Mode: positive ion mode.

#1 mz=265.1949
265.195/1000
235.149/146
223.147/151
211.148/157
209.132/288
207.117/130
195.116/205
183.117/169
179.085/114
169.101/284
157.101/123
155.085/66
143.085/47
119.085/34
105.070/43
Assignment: Ion formula C20H25+; adduct and structure open. (p = 1.00). Elutes at 712 s.
Peak formulas, by exact mass: 105.070 = C8H9+ | 119.085 = C9H11+ | 155.085 = C12H11+ | 179.085 = C14H11+ loss of C6H14 | 195.116 = C15H15+ loss of C5H10 | 209.132 = C16H17+ loss of C4H8 | 223.147 = C17H19+ loss of C3H6 | 265.195 = C20H25+ (precursor)

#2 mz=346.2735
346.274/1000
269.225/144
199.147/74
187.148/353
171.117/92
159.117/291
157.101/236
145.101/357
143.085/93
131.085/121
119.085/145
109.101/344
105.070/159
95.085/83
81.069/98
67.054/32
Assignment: Ion formula C22H36NO2+; adduct and structure open. (p = 1.00). Elutes at 714 s.
Peak formulas, by exact mass: 67.054 = C5H7+ | 81.069 = C6H9+ | 95.085 = C7H11+ | 105.070 = C8H9+ | 109.101 = C8H13+ | 119.085 = C9H11+ | 269.225 = C20H29+ loss of C2H7NO2 | 346.274 = C22H36NO2+ (precursor)

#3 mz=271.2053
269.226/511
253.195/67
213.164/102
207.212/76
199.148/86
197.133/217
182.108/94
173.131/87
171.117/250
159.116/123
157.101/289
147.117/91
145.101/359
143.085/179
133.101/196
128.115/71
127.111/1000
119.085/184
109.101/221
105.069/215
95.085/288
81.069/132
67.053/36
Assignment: Ion formula C19H27O+; adduct and structure open. (p = 1.00). Elutes at 715 s.
Peak formulas, by exact mass: 81.069 = C6H9+ | 95.085 = C7H11+ | 105.069 = C8H9+ | 109.101 = C8H13+ | 119.085 = C9H11+ | 213.164 = C16H21+ loss of C3H6O | 253.195 = C19H25+ loss of H2O
Ranked candidates for C19H26O [M+H]+: CC(=O)C1(C)CCCC2(C)c3cc(C)ccc3CCC12 (0.09) | Cc1ccc2c(c1)CCC1C2CCC2(C)C(O)CCC12 (0.07) | C=C1CCCC2(C)c3ccc(C(C)(C)O)cc3CCC12 (in silico) (0.06) | CC12CCC(O)CC1=CCC1C2CCC23CC2=CCC13 (0.06) | Cc1ccc2c(c1)C1CCC3(C)C(O)CCC3C1CC2 (0.03) | other (0.69)

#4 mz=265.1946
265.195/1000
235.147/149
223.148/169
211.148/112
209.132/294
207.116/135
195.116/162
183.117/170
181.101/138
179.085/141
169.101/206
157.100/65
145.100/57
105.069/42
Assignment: Ion formula C20H25+; adduct and structure open. (p = 1.00). Elutes at 715 s.
Peak formulas, by exact mass: 105.069 = C8H9+ | 179.085 = C14H11+ loss of C6H14 | 181.101 = C14H13+ loss of C6H12 | 195.116 = C15H15+ loss of C5H10 | 207.116 = C16H15+ loss of C4H10 | 209.132 = C16H17+ loss of C4H8 | 223.148 = C17H19+ loss of C3H6 | 235.147 = C18H19+ loss of C2H6 | 265.195 = C20H25+ (precursor)

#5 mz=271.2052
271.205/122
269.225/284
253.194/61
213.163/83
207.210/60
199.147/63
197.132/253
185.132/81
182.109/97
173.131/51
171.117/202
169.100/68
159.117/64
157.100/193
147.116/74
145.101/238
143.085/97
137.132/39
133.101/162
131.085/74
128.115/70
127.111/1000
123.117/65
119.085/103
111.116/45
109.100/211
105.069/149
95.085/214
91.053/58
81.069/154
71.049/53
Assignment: Ion formula C19H27O+; adduct and structure open. (p = 0.98). Elutes at 716 s.
Peak formulas, by exact mass: 71.049 = C4H7O+ | 81.069 = C6H9+ | 91.053 = C7H7+ | 95.085 = C7H11+ | 105.069 = C8H9+ | 109.100 = C8H13+ | 111.116 = C8H15+ | 119.085 = C9H11+ | 123.117 = C9H15+ | 213.163 = C16H21+ loss of C3H6O | 253.194 = C19H25+ loss of H2O | 271.205 = C19H27O+ (precursor)

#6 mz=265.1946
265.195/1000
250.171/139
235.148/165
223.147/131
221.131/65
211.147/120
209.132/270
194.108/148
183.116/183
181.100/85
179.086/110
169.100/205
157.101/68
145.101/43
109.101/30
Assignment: Ion formula C20H25+; adduct and structure open. (p = 1.00). Elutes at 716 s.
Peak formulas, by exact mass: 109.101 = C8H13+ | 181.100 = C14H13+ loss of C6H12 | 194.108 = C15H14+• | 209.132 = C16H17+ loss of C4H8 | 221.131 = C17H17+ loss of C3H8 | 223.147 = C17H19+ loss of C3H6 | 235.148 = C18H19+ loss of C2H6 | 250.171 = C19H22+• | 265.195 = C20H25+ (precursor)

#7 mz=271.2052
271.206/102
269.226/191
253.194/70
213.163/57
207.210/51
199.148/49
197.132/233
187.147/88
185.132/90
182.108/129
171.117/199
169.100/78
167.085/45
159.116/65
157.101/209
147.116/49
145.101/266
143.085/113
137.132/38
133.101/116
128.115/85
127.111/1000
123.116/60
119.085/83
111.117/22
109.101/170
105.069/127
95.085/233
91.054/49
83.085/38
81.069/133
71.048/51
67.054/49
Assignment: Ion formula C19H27O+; adduct and structure open. (p = 0.98). Elutes at 717 s.
Peak formulas, by exact mass: 67.054 = C5H7+ | 71.048 = C4H7O+ | 81.069 = C6H9+ | 91.054 = C7H7+ | 95.085 = C7H11+ | 105.069 = C8H9+ | 109.101 = C8H13+ | 119.085 = C9H11+ | 123.116 = C9H15+ | 182.108 = C14H14+• | 213.163 = C16H21+ loss of C3H6O | 253.194 = C19H25+ loss of H2O | 271.206 = C19H27O+ (precursor)

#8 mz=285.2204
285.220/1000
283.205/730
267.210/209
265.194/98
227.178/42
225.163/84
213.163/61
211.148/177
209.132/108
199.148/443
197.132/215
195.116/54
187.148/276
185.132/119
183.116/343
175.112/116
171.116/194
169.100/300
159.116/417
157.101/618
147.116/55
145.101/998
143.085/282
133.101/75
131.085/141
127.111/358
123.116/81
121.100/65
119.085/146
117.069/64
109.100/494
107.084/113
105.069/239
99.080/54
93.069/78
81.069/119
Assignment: Ion formula C20H29O+; adduct and structure open. (p = 1.00). Elutes at 720 s.
Peak formulas, by exact mass: 81.069 = C6H9+ | 93.069 = C7H9+ | 99.080 = C6H11O+ | 105.069 = C8H9+ | 107.084 = C8H11+ | 109.100 = C8H13+ | 117.069 = C9H9+ | 119.085 = C9H11+ | 123.116 = C9H15+ | 175.112 = C12H15O+ | 213.163 = C16H21+ loss of C4H8O | 225.163 = C17H21+ loss of C3H8O | 227.178 = C17H23+ loss of C3H6O | 267.210 = C20H27+ loss of H2O | 285.220 = C20H29O+ (precursor)

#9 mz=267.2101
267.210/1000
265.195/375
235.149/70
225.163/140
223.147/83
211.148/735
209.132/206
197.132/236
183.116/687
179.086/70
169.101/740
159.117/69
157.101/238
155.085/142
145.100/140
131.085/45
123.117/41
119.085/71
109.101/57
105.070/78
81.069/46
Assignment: Ion formula C20H27+; adduct and structure open. (p = 1.00). Elutes at 721 s.
Peak formulas, by exact mass: 81.069 = C6H9+ | 105.070 = C8H9+ | 109.101 = C8H13+ | 119.085 = C9H11+ | 123.117 = C9H15+ | 155.085 = C12H11+ | 209.132 = C16H17+ loss of C4H10 | 223.147 = C17H19+ loss of C3H8 | 225.163 = C17H21+ loss of C3H6 | 267.210 = C20H27+ (precursor)

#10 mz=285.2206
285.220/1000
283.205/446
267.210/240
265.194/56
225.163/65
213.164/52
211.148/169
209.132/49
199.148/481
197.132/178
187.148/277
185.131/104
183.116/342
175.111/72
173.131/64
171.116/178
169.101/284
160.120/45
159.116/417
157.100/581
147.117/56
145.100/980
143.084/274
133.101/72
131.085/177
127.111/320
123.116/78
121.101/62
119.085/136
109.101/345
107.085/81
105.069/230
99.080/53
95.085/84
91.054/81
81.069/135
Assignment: Ion formula C20H29O+; adduct and structure open. (p = 1.00). Elutes at 722 s.
Peak formulas, by exact mass: 81.069 = C6H9+ | 91.054 = C7H7+ | 95.085 = C7H11+ | 99.080 = C6H11O+ | 105.069 = C8H9+ | 107.085 = C8H11+ | 109.101 = C8H13+ | 119.085 = C9H11+ | 123.116 = C9H15+ | 175.111 = C12H15O+ | 213.164 = C16H21+ loss of C4H8O | 225.163 = C17H21+ loss of C3H8O | 267.210 = C20H27+ loss of H2O | 285.220 = C20H29O+ (precursor)

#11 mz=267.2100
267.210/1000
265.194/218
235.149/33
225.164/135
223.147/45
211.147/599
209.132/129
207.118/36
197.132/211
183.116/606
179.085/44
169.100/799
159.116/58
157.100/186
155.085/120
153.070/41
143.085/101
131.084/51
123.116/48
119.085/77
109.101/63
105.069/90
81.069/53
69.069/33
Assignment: Ion formula C20H27+; adduct and structure open. (p = 1.00). Elutes at 722 s.
Peak formulas, by exact mass: 69.069 = C5H9+ | 81.069 = C6H9+ | 105.069 = C8H9+ | 109.101 = C8H13+ | 119.085 = C9H11+ | 123.116 = C9H15+ | 153.070 = C12H9+ | 155.085 = C12H11+ | 209.132 = C16H17+ loss of C4H10 | 223.147 = C17H19+ loss of C3H8 | 225.164 = C17H21+ loss of C3H6 | 267.210 = C20H27+ (precursor)

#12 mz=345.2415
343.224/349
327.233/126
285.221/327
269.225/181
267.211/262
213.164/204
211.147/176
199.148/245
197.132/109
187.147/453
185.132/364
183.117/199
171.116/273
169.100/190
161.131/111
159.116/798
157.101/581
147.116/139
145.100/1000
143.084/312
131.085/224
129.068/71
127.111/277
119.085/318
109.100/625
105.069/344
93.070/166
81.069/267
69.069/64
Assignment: Ion formula C22H33O3+; adduct and structure open. (p = 1.00). Elutes at 722 s.
Peak formulas, by exact mass: 69.069 = C5H9+ | 81.069 = C6H9+ | 93.070 = C7H9+ | 105.069 = C8H9+ | 109.100 = C8H13+ | 119.085 = C9H11+ | 213.164 = C16H21+ | 267.211 = C20H27+ loss of C2H6O3 | 269.225 = C20H29+ loss of C2H4O3 | 285.221 = C20H29O+ loss of C2H4O2

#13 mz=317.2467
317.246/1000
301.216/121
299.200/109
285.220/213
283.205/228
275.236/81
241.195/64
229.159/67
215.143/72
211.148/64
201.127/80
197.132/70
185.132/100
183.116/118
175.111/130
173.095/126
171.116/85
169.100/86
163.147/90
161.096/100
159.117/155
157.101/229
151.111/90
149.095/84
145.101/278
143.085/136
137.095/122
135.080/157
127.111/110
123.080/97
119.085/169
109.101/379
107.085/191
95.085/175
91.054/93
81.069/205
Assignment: Ion formula C21H33O2+; adduct and structure open. (p = 1.00). Elutes at 722 s.
Peak formulas, by exact mass: 81.069 = C6H9+ | 91.054 = C7H7+ | 95.085 = C7H11+ | 107.085 = C8H11+ | 109.101 = C8H13+ | 119.085 = C9H11+ | 123.080 = C8H11O+ | 135.080 = C9H11O+ | 137.095 = C9H13O+ | 149.095 = C10H13O+ | 151.111 = C10H15O+ | 161.096 = C11H13O+ | 163.147 = C12H19+ | 173.095 = C12H13O+ | 175.111 = C12H15O+ | 201.127 = C14H17O+ | 215.143 = C15H19O+ | 229.159 = C16H21O+ loss of C5H12O | 241.195 = C18H25+ loss of C3H8O2 | 275.236 = C19H31O+ loss of C2H2O | 283.205 = C20H27O+ loss of CH6O | 285.220 = C20H29O+ loss of CH4O | 301.216 = C20H29O2+ loss of CH4 | 317.246 = C21H33O2+ (precursor)

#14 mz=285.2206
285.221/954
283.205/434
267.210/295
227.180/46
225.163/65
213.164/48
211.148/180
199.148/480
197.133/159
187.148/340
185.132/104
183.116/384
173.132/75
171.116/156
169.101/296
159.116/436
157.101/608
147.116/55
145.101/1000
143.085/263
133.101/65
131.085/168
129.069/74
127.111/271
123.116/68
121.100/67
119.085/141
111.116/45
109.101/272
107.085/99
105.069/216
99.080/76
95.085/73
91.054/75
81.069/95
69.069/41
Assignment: Ion formula C20H29O+; adduct and structure open. (p = 1.00). Elutes at 723 s.
Peak formulas, by exact mass: 69.069 = C5H9+ | 81.069 = C6H9+ | 91.054 = C7H7+ | 95.085 = C7H11+ | 99.080 = C6H11O+ | 105.069 = C8H9+ | 107.085 = C8H11+ | 109.101 = C8H13+ | 111.116 = C8H15+ | 119.085 = C9H11+ | 123.116 = C9H15+ | 129.069 = C10H9+ | 213.164 = C16H21+ loss of C4H8O | 225.163 = C17H21+ loss of C3H8O | 227.180 = C17H23+ loss of C3H6O | 267.210 = C20H27+ loss of H2O | 285.221 = C20H29O+ (precursor)

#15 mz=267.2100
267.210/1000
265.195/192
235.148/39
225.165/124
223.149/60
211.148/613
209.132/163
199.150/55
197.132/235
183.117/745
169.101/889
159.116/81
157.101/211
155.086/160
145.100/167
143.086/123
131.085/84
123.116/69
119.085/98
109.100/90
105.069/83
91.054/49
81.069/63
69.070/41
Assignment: Ion formula C20H27+; adduct and structure open. (p = 1.00). Elutes at 723 s.
Peak formulas, by exact mass: 69.070 = C5H9+ | 81.069 = C6H9+ | 91.054 = C7H7+ | 105.069 = C8H9+ | 109.100 = C8H13+ | 119.085 = C9H11+ | 123.116 = C9H15+ | 155.086 = C12H11+ | 209.132 = C16H17+ loss of C4H10 | 267.210 = C20H27+ (precursor)

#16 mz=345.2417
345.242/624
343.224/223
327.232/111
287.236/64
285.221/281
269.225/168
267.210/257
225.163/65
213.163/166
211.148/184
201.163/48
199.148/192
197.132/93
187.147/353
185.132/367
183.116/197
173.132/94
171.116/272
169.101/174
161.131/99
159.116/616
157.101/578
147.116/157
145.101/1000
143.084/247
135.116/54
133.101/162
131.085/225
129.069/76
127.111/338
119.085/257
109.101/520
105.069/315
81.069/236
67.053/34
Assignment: Ion formula C22H33O3+; adduct and structure open. (p = 1.00). Elutes at 724 s.
Peak formulas, by exact mass: 81.069 = C6H9+ | 105.069 = C8H9+ | 109.101 = C8H13+ | 119.085 = C9H11+ | 129.069 = C10H9+ | 135.116 = C10H15+ | 201.163 = C15H21+ | 213.163 = C16H21+ | 225.163 = C17H21+ | 267.210 = C20H27+ loss of C2H6O3 | 269.225 = C20H29+ loss of C2H4O3 | 285.221 = C20H29O+ loss of C2H4O2 | 287.236 = C20H31O+ loss of C2H2O2 | 327.232 = C22H31O2+ loss of H2O | 345.242 = C22H33O3+ (precursor)

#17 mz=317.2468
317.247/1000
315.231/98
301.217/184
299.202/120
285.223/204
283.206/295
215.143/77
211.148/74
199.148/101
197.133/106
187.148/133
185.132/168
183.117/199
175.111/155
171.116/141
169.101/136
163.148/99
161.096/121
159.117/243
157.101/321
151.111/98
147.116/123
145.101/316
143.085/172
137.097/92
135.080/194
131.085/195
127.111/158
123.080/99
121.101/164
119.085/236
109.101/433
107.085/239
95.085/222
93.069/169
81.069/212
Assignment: Ion formula C21H33O2+; adduct and structure open. (p = 1.00). Elutes at 724 s.
Peak formulas, by exact mass: 81.069 = C6H9+ | 93.069 = C7H9+ | 95.085 = C7H11+ | 107.085 = C8H11+ | 109.101 = C8H13+ | 119.085 = C9H11+ | 123.080 = C8H11O+ | 135.080 = C9H11O+ | 137.097 = C9H13O+ | 151.111 = C10H15O+ | 161.096 = C11H13O+ | 163.148 = C12H19+ | 175.111 = C12H15O+ | 215.143 = C15H19O+ | 283.206 = C20H27O+ loss of CH6O | 317.247 = C21H33O2+ (precursor)

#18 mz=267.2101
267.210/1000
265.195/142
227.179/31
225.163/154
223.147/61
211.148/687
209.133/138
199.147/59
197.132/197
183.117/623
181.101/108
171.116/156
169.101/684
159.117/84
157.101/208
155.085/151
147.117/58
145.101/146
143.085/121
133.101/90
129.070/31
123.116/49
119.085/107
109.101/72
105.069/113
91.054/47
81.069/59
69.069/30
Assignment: Ion formula C20H27+; adduct and structure open. (p = 1.00). Elutes at 725 s.
Peak formulas, by exact mass: 69.069 = C5H9+ | 81.069 = C6H9+ | 91.054 = C7H7+ | 105.069 = C8H9+ | 109.101 = C8H13+ | 119.085 = C9H11+ | 123.116 = C9H15+ | 129.070 = C10H9+ | 155.085 = C12H11+ | 181.101 = C14H13+ loss of C6H14 | 209.133 = C16H17+ loss of C4H10 | 223.147 = C17H19+ loss of C3H8 | 225.163 = C17H21+ loss of C3H6 | 227.179 = C17H23+ loss of C3H4 | 267.210 = C20H27+ (precursor)

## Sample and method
Sample origin: Dictyota pinnatifida
MS platform: impact II
Preparation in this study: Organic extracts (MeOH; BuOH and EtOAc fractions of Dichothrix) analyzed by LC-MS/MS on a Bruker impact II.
Data set: Sea Urchin Feeding studies
MassIVE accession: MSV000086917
